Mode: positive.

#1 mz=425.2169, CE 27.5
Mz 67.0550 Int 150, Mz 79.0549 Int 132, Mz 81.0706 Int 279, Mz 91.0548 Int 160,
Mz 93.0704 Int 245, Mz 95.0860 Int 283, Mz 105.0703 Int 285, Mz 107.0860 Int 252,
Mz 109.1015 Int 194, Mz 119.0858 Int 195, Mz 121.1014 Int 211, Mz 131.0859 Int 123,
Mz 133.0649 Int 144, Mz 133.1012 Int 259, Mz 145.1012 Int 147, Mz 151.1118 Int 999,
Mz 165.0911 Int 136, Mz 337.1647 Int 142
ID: C22H33O8+; most likely C22H32O8 as [M+H]+. No structure assigned. (p = 0.84).
Peak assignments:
  67.0550 C5H7+
  79.0549 C6H7+
  81.0706 C6H9+
  91.0548 C7H7+
  93.0704 C7H9+
  95.0860 C7H11+
  105.0703 C8H9+
  107.0860 C8H11+
  109.1015 C8H13+
  119.0858 C9H11+
  121.1014 C9H13+
  131.0859 C10H11+
  133.0649 C9H9O+
  133.1012 C10H13+
  145.1012 C11H13+
  151.1118 C10H15O+
  165.0911 C10H13O2+
  337.1647 C18H25O6+ (C4H8O2 lost)

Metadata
Organism listed for the study: Callistemon rigidus
MS platform: Q Exactive
Title: Reference metabolome of Callistemon rigidus, several tissues, redundant spectra removed
